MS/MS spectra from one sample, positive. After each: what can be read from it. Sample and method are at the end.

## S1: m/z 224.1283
| 58.0661 | 13 | C3H8N+ (loss of C9H10O3);
| 79.0550 | 20 | C6H7+ (loss of C6H11NO3);
| 81.0341 | 9 | C5H5O+ (loss of C7H13NO2);
| 81.0706 | 9 | C6H9+ (loss of C6H9NO3);
| 91.0549 | 17 | C7H7+ (loss of C5H11NO3);
| 93.0705 | 60 | C7H9+ (loss of C5H9NO3);
| 119.0496 | 10 | C8H7O+ (loss of C4H11NO2);
| 121.0652 | 25 | C8H9O+ (loss of C4H9NO2);
| 165.0551 | 43 | C9H9O3+ (loss of C3H9N);
| 224.1285 | 100 | C12H18NO3+ (precursor)
Identity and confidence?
Ion formula C12H18NO3+; adduct and structure open. Confidence 1.00. RT 809 s.
Ranked candidates for C12H18NO3 [M]+: 0.10 tyrosine betaine, C[N+](C)(C)C(Cc1ccc(O)cc1)C(=O)O; 0.05 C[N+](C)(C)CC(OC(=O)O)c1ccccc1 (in silico); 0.85 none of these

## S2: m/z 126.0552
| 69.0342 | 1 | C4H5O+ (loss of C2H3NO);
| 80.0501 | 4 | C5H6N+ (loss of CH2O2);
| 81.0341 | 3 | C5H5O+ (loss of CH3NO);
| 81.0706 | 1 |;
| 84.9605 | 1 |;
| 108.0449 | 23 | C6H6NO+ (loss of H2O);
| 109.0290 | 2 | C6H5O2+ (loss of NH3);
| 109.0482 | 3 |;
| 126.0554 | 100 | C6H8NO2+ (precursor)
Identity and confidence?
C6H8NO2+; most likely C6H7NO2 as [M+H]+. No structure assigned. Confidence 0.99. RT 811 s.
Ranked candidates for C6H7NO2 [M+H]+: 0.12 4-iminocyclohexa-1,5-diene-1,3-diol, N=C1C=CC(O)=CC1O; 0.11 4-Aminocatechol, Nc1ccc(O)c(O)c1; 0.07 2-aminobenzene-1,3-diol, Nc1c(O)cccc1O; 0.05 3-aminobenzene-1,2-diol, Nc1cccc(O)c1O; 0.04 aminohydroquinone, Nc1cc(O)ccc1O; 0.61 none of these

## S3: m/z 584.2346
| 85.0292 | 24 | C4H5O2+;
| 127.0394 | 10 | C6H7O3+;
| 137.0600 | 6 | C8H9O2+;
| 145.0498 | 10 | C6H9O4+;
| 163.0606 | 28 | C6H11O5+;
| 197.0968 | 5 | C14H13O+;
| 211.0757 | 7 | C14H11O2+;
| 225.0917 | 8 | C15H13O2+;
| 243.1022 | 100 | C15H15O3+;
| 244.1057 | 15 |
Identity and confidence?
C27H38NO13+; most likely C27H34O13 as [M+NH4]+. No structure assigned. Confidence 1.00. RT 813 s.

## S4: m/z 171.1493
| 55.0551 | 8 | C4H7+ (loss of C5H12N2O);
| 72.0452 | 79 | C3H6NO+ (loss of C6H13N);
| 83.0862 | 23 | C6H11+ (loss of C3H8N2O);
| 89.0716 | 95 | C3H9N2O+ (loss of C6H10);
| 90.0749 | 4 |;
| 98.0609 | 6 | C5H8NO+ (loss of C4H11N);
| 126.0554 | 25 |;
| 148.9772 | 5 |;
| 171.1495 | 100 | C9H19N2O+ (precursor)
What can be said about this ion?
C9H19N2O+; most likely C9H18N2O as [M+H]+. No structure assigned. Confidence 0.94. RT 819 s.
Ranked candidates for C9H18N2O [M+H]+: 0.20 3-Cyclohexyl-1,1-dimethylurea, CN(C)C(=O)NC1CCCCC1; 0.80 none of these

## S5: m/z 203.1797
| 81.0706 | 22 | C6H9+ (loss of C9H14);
| 95.0862 | 35 | C7H11+ (loss of C8H12);
| 105.0704 | 43 | C8H9+ (loss of C7H14);
| 109.1017 | 28 | C8H13+ (loss of C7H10);
| 119.0861 | 42 | C9H11+ (loss of C6H12);
| 126.0554 | 24 |;
| 133.1016 | 32 | C10H13+ (loss of C5H10);
| 147.0805 | 27 |;
| 147.1171 | 64 | C11H15+ (loss of C4H8);
| 203.1798 | 100 | C15H23+ (precursor)
Which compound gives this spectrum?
Ion formula C15H23+; adduct and structure open. Confidence 1.00. RT 819 s.

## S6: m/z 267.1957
| 67.0550 | 30 | C5H7+;
| 73.0292 | 29 | C3H5O2+ (loss of C13H22O);
| 81.0705 | 47 | C6H9+ (loss of C10H18O3);
| 93.0705 | 38 | C7H9+ (loss of C9H18O3);
| 95.0862 | 100 | C7H11+ (loss of C9H16O3);
| 121.1017 | 25 | C9H13+ (loss of C7H14O3);
| 123.0807 | 25 | C8H11O+ (loss of C8H16O2);
| 131.0494 | 25 | C9H7O+ (loss of C7H20O2);
| 249.1850 | 48 | C16H25O2+ (loss of H2O);
| 267.1928 | 35 |
Annotation?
Ion formula C16H27O3+; adduct and structure open. Confidence 1.00. RT 820 s.

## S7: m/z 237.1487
| 81.0706 | 7 | C6H9+ (loss of C8H12O3);
| 93.0705 | 8 | C7H9+ (loss of C7H12O3);
| 109.0654 | 8 | C7H9O+ (loss of C7H12O2);
| 121.0654 | 7 | C8H9O+ (loss of C6H12O2);
| 159.1172 | 19 | C12H15+ (loss of C2H6O3);
| 163.0756 | 8 | C10H11O2+ (loss of C4H10O);
| 177.1279 | 7 | C12H17O+ (loss of C2H4O2);
| 181.0863 | 13 | C10H13O3+ (loss of C4H8);
| 219.1388 | 7 | C14H19O2+ (loss of H2O);
| 237.1489 | 100 | C14H21O3+ (precursor)
Identity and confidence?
C14H21O3+; most likely C14H20O3 as [M+H]+. No structure assigned. Confidence 0.88. RT 822 s.

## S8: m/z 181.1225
| 79.0549 | 52 | C6H7+ (loss of C5H10O2);
| 81.0706 | 41 | C6H9+ (loss of C5H8O2);
| 93.0705 | 78 | C7H9+ (loss of C4H8O2);
| 95.0862 | 94 | C7H11+ (loss of C4H6O2);
| 107.0861 | 44 | C8H11+ (loss of C3H6O2);
| 121.1017 | 43 | C9H13+ (loss of C2H4O2);
| 135.1172 | 72 | C10H15+ (loss of CH2O2);
| 137.0600 | 74 | C8H9O2+ (loss of C3H8);
| 163.1120 | 100 | C11H15O+ (loss of H2O);
| 181.1224 | 44 | C11H17O2+ (precursor)
Annotation?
Ion formula C11H17O2+; adduct and structure open. Confidence 1.00. RT 828 s.

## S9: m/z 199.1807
| 72.0452 | 6 | C3H6NO+ (loss of C8H17N);
| 74.0972 | 100 | C4H12N+ (loss of C7H11NO);
| 75.1005 | 6 |;
| 83.0862 | 8 | C6H11+ (loss of C5H12N2O);
| 100.0763 | 31 | C5H10NO+ (loss of C6H13N);
| 128.9513 | 5 |;
| 146.9616 | 7 |;
| 182.0811 | 5 |;
| 199.1809 | 38 | C11H23N2O+ (precursor)
Which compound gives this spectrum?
C11H23N2O+; most likely C11H22N2O as [M+H]+. No structure assigned. Class: Organic carbonic acids and derivatives. Confidence 0.96. RT 828 s.
Ranked candidates for C11H22N2O [M+H]+: 0.16 3-cyclohexyl-1,1-diethylurea, CCN(CC)C(=O)NC1CCCCC1; 0.05 3-(cyclopentylmethyl)-1,1-diethylurea, CCN(CC)C(=O)NCC1CCCC1; 0.79 none of these

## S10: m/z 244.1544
| 67.0551 | 47 | C5H7+ (loss of C7H15NO4);
| 90.0555 | 76 |;
| 109.1018 | 42 | C8H13+ (loss of C4H9NO4);
| 121.0652 | 100 | C8H9O+ (loss of C4H13NO3);
| 137.0600 | 52 |;
| 151.0757 | 73 | C9H11O2+ (loss of C3H11NO2);
| 170.1183 | 42 | C9H16NO2+ (loss of C3H6O2);
| 203.1434 | 63 |;
| 213.0913 | 39 |;
| 227.1273 | 49 |
Which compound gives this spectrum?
Ion formula C12H22NO4+; adduct and structure open. Confidence 0.99. RT 830 s.

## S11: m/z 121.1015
| 67.0550 | 14 | C5H7+ (loss of C4H6);
| 79.0550 | 46 | C6H7+ (loss of C3H6);
| 91.0549 | 34 | C7H7+ (loss of C2H6);
| 93.0455 | 12 |;
| 93.0706 | 100 | C7H9+ (loss of C2H4);
| 94.0658 | 16 |;
| 94.0740 | 13 |;
| 103.0547 | 21 |;
| 105.0705 | 25 | C8H9+ (loss of CH4);
| 121.1016 | 70 | C9H13+ (precursor)
Identity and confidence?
Ion formula C9H13+; adduct and structure open. Confidence 0.96. RT 831 s.

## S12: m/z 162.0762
| 60.0453 | 53 | C2H6NO+ (loss of C4H6O3);
| 85.0291 | 46 | C4H5O2+ (loss of C2H7NO2);
| 86.0244 | 37 | C3H4NO2+ (loss of C3H8O2);
| 98.0607 | 24 | C5H8NO+ (loss of CH2O2 + H2O);
| 107.0862 | 17 |;
| 116.0711 | 25 | C5H10NO2+ (loss of CH2O2);
| 126.0555 | 27 | C6H8NO2+ (loss of 2 H2O);
| 131.0496 | 25 |;
| 144.0659 | 100 | C6H10NO3+ (loss of H2O);
| 162.0766 | 51 | C6H12NO4+ (precursor)
Best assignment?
Ion formula C6H12NO4+; adduct and structure open. Confidence 1.00. RT 834 s.
Ranked candidates: 0.11 2-amino-3,4,5,6-tetrahydroxyhexanal, NC(C=O)C(O)C(O)C(O)CO as [M+H-H2O]+; 0.05 Glucosamine, NC1C(O)OC(CO)C(O)C1O as [M+H-H2O]+; 0.03 3-amino-2,3-dideoxy-scyllo-inosose, NC1CC(=O)C(O)C(O)C1O as [M+H]+; 0.81 none of these

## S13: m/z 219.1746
| 91.0549 | 13 | C7H7+ (loss of C8H16O);
| 105.0704 | 17 | C8H9+ (loss of C7H14O);
| 117.0703 | 15 | C9H9+ (loss of C6H14O);
| 119.0862 | 16 | C9H11+ (loss of C6H12O);
| 131.0860 | 20 | C10H11+ (loss of C5H12O);
| 133.1017 | 19 | C10H13+ (loss of C5H10O);
| 145.1019 | 13 | C11H13+ (loss of C4H10O);
| 159.1171 | 22 | C12H15+ (loss of C3H8O);
| 189.0914 | 15 |;
| 219.1747 | 100 | C15H23O+ (precursor)
Best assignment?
Ion formula C15H23O+; adduct and structure open. Confidence 1.00. RT 837 s.

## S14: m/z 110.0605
| 55.0551 | 5 | C4H7+ (loss of C2HNO);
| 67.0550 | 4 | C5H7+ (loss of HNCO);
| 68.0502 | 3 | C4H6N+ (loss of C2H2O);
| 69.0343 | 2 | C4H5O+ (loss of C2H3N);
| 82.0658 | 5 | C5H8N+ (loss of CO);
| 83.0499 | 10 | C5H7O+ (loss of HCN);
| 83.0609 | 3 |;
| 91.0548 | 2 |;
| 93.0705 | 4 |;
| 110.0606 | 100 | C6H8NO+ (precursor)
Identity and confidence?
Ion formula C6H8NO+; adduct and structure open. Confidence 0.95. RT 839 s.

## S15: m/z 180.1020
| 93.0705 | 6 | C7H9+ (loss of C3H5NO2);
| 116.9726 | 5 |;
| 120.0449 | 11 | C7H6NO+ (loss of C3H8O);
| 121.1016 | 12 | C9H13+ (loss of CHNO2);
| 124.0397 | 6 | C6H6NO2+ (loss of C4H8);
| 135.1173 | 6 |;
| 138.0553 | 51 | C7H8NO2+ (loss of C3H6);
| 147.0682 | 15 | C9H9NO+•;
| 162.0916 | 26 | C10H12NO+ (loss of H2O);
| 180.1023 | 100 | C10H14NO2+ (precursor)
Which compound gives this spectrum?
C10H14NO2+; most likely C10H13NO2 as [M+H]+. No structure assigned. Confidence 0.96. RT 840 s.

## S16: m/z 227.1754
| 83.0862 | 12 | C6H11+ (loss of C6H12N2O2);
| 91.0549 | 17 | C7H7+ (loss of C5H16N2O2);
| 95.0861 | 17 | C7H11+ (loss of C5H12N2O2);
| 96.0816 | 13 | C6H10N+ (loss of C6H13NO2);
| 100.1127 | 100 | C6H14N+ (loss of C6H9NO2);
| 109.1017 | 27 | C8H13+ (loss of C4H10N2O2);
| 163.1122 | 14 | C11H15O+ (loss of CH8N2O);
| 209.1082 | 12 |;
| 209.1671 | 21 |;
| 227.1765 | 80 | C12H23N2O2+ (precursor)
What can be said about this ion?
Ion formula probably C12H23N2O2+. Confidence 0.81. RT 841 s.

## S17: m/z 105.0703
| 53.0395 | 3 | C4H5+ (loss of C4H4);
| 60.0452 | 2 |;
| 65.0394 | 3 | C5H5+ (loss of C3H4);
| 70.0658 | 1 |;
| 79.0549 | 19 | C6H7+ (loss of C2H2);
| 80.0582 | 2 |;
| 88.0763 | 1 |;
| 95.0499 | 4 |;
| 103.0548 | 14 |;
| 105.0704 | 100 | C8H9+ (precursor)
Identity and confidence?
Ion formula C8H9+; adduct and structure open. Confidence 1.00. RT 846 s.

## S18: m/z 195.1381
| 79.0549 | 28 | C6H7+ (loss of C6H12O2);
| 81.0706 | 28 | C6H9+ (loss of C6H10O2);
| 93.0705 | 79 | C7H9+ (loss of C5H10O2);
| 95.0862 | 22 | C7H11+ (loss of C5H8O2);
| 107.0860 | 28 | C8H11+ (loss of C4H8O2);
| 121.0653 | 22 | C8H9O+ (loss of C4H10O);
| 135.1171 | 100 | C10H15+ (loss of C2H4O2);
| 149.1328 | 18 | C11H17+ (loss of CH2O2);
| 177.1277 | 34 | C12H17O+ (loss of H2O);
| 195.1382 | 29 | C12H19O2+ (precursor)
Which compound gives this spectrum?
Ion formula C12H19O2+; adduct and structure open. Confidence 1.00. RT 851 s.

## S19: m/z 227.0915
| 93.0705 | 5 | C7H9+ (loss of C4H6O5);
| 100.1127 | 19 |;
| 121.0653 | 10 | C8H9O+ (loss of C3H6O4);
| 137.0602 | 8 | C8H9O2+ (loss of C3H6O3);
| 149.0601 | 13 | C9H9O2+ (loss of C2H6O3);
| 167.0707 | 100 | C9H11O3+ (loss of C2H4O2);
| 168.0744 | 13 |;
| 177.0551 | 26 | C10H9O3+ (loss of CH6O2);
| 209.0806 | 9 |
What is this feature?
C11H15O5+; most likely C11H14O5 as [M+H]+. No structure assigned. Confidence 0.97. RT 852 s.

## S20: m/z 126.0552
| 69.0343 | 1 | C4H5O+ (loss of C2H3NO);
| 80.0502 | 2 | C5H6N+ (loss of CH2O2);
| 81.0342 | 3 | C5H5O+ (loss of CH3NO);
| 84.9603 | 1 |;
| 108.0449 | 25 | C6H6NO+ (loss of H2O);
| 109.0288 | 2 | C6H5O2+ (loss of NH3);
| 109.0482 | 3 |;
| 126.0554 | 100 | C6H8NO2+ (precursor)
What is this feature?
Ion formula C6H8NO2+; adduct and structure open. Confidence 1.00. RT 857 s.

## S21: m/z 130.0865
| 70.0659 | 4 | C4H8N+ (loss of C2H4O2);
| 84.0815 | 100 | C5H10N+ (loss of CH2O2);
| 85.0848 | 10 |;
| 91.0549 | 6 |;
| 95.0499 | 4 | C6H7O+ (loss of H2O + NH3);
| 103.0548 | 14 |;
| 130.0867 | 49 | C6H12NO2+ (precursor)
Annotation?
C6H12NO2+; most likely C6H11NO2 as [M+H]+. No structure assigned. Confidence 0.91. RT 860 s.

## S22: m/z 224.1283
| 58.0660 | 11 | C3H8N+ (loss of C9H10O3);
| 79.0549 | 17 | C6H7+ (loss of C6H11NO3);
| 81.0706 | 11 | C6H9+ (loss of C6H9NO3);
| 91.0550 | 13 | C7H7+ (loss of C5H11NO3);
| 93.0706 | 66 | C7H9+ (loss of C5H9NO3);
| 119.0495 | 10 | C8H7O+ (loss of C4H11NO2);
| 121.0653 | 25 | C8H9O+ (loss of C4H9NO2);
| 125.0601 | 15 | C7H9O2+ (loss of C5H9NO);
| 165.0550 | 47 | C9H9O3+ (loss of C3H9N);
| 224.1286 | 100 | C12H18NO3+ (precursor)
Annotation?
Ion formula C12H18NO3+; adduct and structure open. Confidence 1.00. RT 861 s.
Ranked candidates for C12H18NO3 [M]+: 0.10 tyrosine betaine, C[N+](C)(C)C(Cc1ccc(O)cc1)C(=O)O; 0.05 C[N+](C)(C)CC(OC(=O)O)c1ccccc1 (in silico); 0.85 none of these

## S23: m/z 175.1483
| 74.0609 | 29 |;
| 81.0705 | 20 | C6H9+ (loss of C7H10);
| 83.0862 | 19 | C6H11+ (loss of C7H8);
| 91.0549 | 32 | C7H7+ (loss of C6H12);
| 105.0705 | 55 | C8H9+ (loss of C5H10);
| 119.0860 | 100 | C9H11+ (loss of C4H8);
| 133.1017 | 57 | C10H13+ (loss of C3H6);
| 147.1169 | 24 | C11H15+ (loss of C2H4);
| 158.0814 | 41 |;
| 175.1483 | 92 | C13H19+ (precursor)
What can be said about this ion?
Ion formula C13H19+; adduct and structure open. Confidence 0.99. RT 861 s.

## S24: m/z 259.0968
| 67.0550 | 19 | C5H7+ (loss of C10H8O4);
| 81.0705 | 20 | C6H9+ (loss of C9H6O4);
| 91.0548 | 24 | C7H7+ (loss of C8H8O4);
| 106.0503 | 21 |;
| 107.0862 | 18 | C8H11+ (loss of C7H4O4);
| 145.1011 | 15 | C11H13+ (loss of C4H2O4);
| 213.0917 | 19 | C14H13O2+ (loss of CH2O2);
| 227.0703 | 17 | C14H11O3+ (loss of CH4O);
| 241.0864 | 37 | C15H13O3+ (loss of H2O);
| 259.0967 | 100 | C15H15O4+ (precursor)
Identity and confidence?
Ion formula C15H15O4+; adduct and structure open. Confidence 1.00. RT 862 s.
Ranked candidates for C15H14O4 [M+H]+: 0.16 Rhapontigenin, COc1ccc(C=Cc2cc(O)cc(O)c2)cc1O; 0.13 Isorhapontigenin, COc1cc(C=Cc2cc(O)cc(O)c2)ccc1O; 0.71 none of these

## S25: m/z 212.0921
| 71.0497 | 12 | C4H7O+ (loss of C6H7NO3);
| 81.0707 | 16 | C6H9+ (loss of C4H5NO4);
| 83.0862 | 20 | C6H11+ (loss of C4H3NO4);
| 88.0764 | 100 | C4H10NO+ (loss of C6H4O3);
| 91.0548 | 28 | C7H7+ (loss of C3H7NO4);
| 93.0705 | 19 | C7H9+ (loss of C3H5NO4);
| 95.0860 | 14 | C7H11+ (loss of C3H3NO4);
| 98.0608 | 33 | C5H8NO+ (loss of C5H6O3);
| 194.0818 | 26 | C10H12NO3+ (loss of H2O);
| 212.0936 | 28 | C10H14NO4+ (precursor)
Annotation?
Ion formula C10H14NO4+; adduct and structure open. Confidence 0.98. RT 864 s.

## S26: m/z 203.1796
| 81.0705 | 24 | C6H9+ (loss of C9H14);
| 95.0862 | 47 | C7H11+ (loss of C8H12);
| 105.0705 | 39 | C8H9+ (loss of C7H14);
| 109.1018 | 39 | C8H13+ (loss of C7H10);
| 119.0859 | 36 | C9H11+ (loss of C6H12);
| 133.1017 | 36 | C10H13+ (loss of C5H10);
| 147.1171 | 45 | C11H15+ (loss of C4H8);
| 157.0500 | 25 |;
| 161.1328 | 18 | C12H17+ (loss of C3H6);
| 203.1799 | 100 | C15H23+ (precursor)
Best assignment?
Ion formula C15H23+; adduct and structure open. Confidence 1.00. RT 867 s.

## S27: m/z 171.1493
| 55.0552 | 7 | C4H7+ (loss of C5H12N2O);
| 72.0452 | 71 | C3H6NO+ (loss of C6H13N);
| 83.0863 | 22 | C6H11+ (loss of C3H8N2O);
| 89.0716 | 89 | C3H9N2O+ (loss of C6H10);
| 90.0751 | 4 |;
| 98.0605 | 5 | C5H8NO+ (loss of C4H11N);
| 126.0554 | 22 |;
| 148.9773 | 6 |;
| 171.1496 | 100 | C9H19N2O+ (precursor)
Identity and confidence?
C9H19N2O+; most likely C9H18N2O as [M+H]+. No structure assigned. Confidence 0.95. RT 867 s.
Ranked candidates for C9H18N2O [M+H]+: 0.20 3-Cyclohexyl-1,1-dimethylurea, CN(C)C(=O)NC1CCCCC1; 0.80 none of these

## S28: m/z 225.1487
| 55.0187 | 10 | C3H3O+ (loss of C10H18O2);
| 67.0551 | 8 | C5H7+ (loss of C8H14O3);
| 71.0499 | 16 | C4H7O+ (loss of C9H14O2);
| 81.0706 | 12 | C6H9+ (loss of C7H12O3);
| 93.0706 | 8 | C7H9+ (loss of C6H12O3);
| 95.0862 | 14 | C7H11+ (loss of C6H10O3);
| 97.0655 | 100 | C6H9O+ (loss of C7H12O2);
| 98.0687 | 9 |;
| 207.1384 | 9 | C13H19O2+ (loss of H2O);
| 225.1492 | 41 | C13H21O3+ (precursor)
Best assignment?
Ion formula C13H21O3+; adduct and structure open. Confidence 1.00. RT 868 s.

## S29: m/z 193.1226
| 81.0706 | 30 | C6H9+ (loss of C6H8O2);
| 91.0549 | 43 | C7H7+ (loss of C5H10O2);
| 105.0705 | 37 | C8H9+ (loss of C4H8O2);
| 119.0861 | 36 | C9H11+ (loss of C3H6O2);
| 133.1016 | 49 | C10H13+ (loss of C2H4O2);
| 135.0444 | 30 | C8H7O2+ (loss of C4H10);
| 147.1172 | 96 | C11H15+ (loss of CH2O2);
| 157.1016 | 64 | C12H13+ (loss of 2 H2O);
| 175.1122 | 93 | C12H15O+ (loss of H2O);
| 193.1229 | 100 | C12H17O2+ (precursor)
What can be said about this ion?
Ion formula C12H17O2+; adduct and structure open. Confidence 1.00. RT 874 s.

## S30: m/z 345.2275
| 81.0707 | 10 | C6H9+;
| 90.0558 | 10 |;
| 95.0862 | 8 | C7H11+;
| 107.0498 | 21 | C7H7O+;
| 109.0653 | 10 | C7H9O+;
| 111.0447 | 15 | C6H7O2+;
| 137.0601 | 100 | C8H9O2+;
| 138.0634 | 12 |;
| 139.0394 | 22 | C7H7O3+;
| 291.1962 | 26 | C18H27O3+ (loss of 3 H2O)
Which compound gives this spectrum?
C18H33O6+; most likely C18H32O6 as [M+H]+. No structure assigned. Confidence 0.88. RT 876 s.
Ranked candidates for C18H32O6 [M+H]+: 0.06 FA 18:2+4O, CCC(O)C1CC(O)C(C=CC(O)CCCCCCCC(=O)O)O1; 0.05 delta14-10-PhytoF, CCC(O)C=CC1OC(C(O)CCCCCCCC(=O)O)CC1O; 0.04 delta14-9-PhytoF, CCC(O)C=CC(O)C1CC(O)C(CCCCCCCC(=O)O)O1; 0.85 none of these

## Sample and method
Species: Cyrtopodium glutiniferum
Mass spectrometer: Q Exactive Plus
Preparation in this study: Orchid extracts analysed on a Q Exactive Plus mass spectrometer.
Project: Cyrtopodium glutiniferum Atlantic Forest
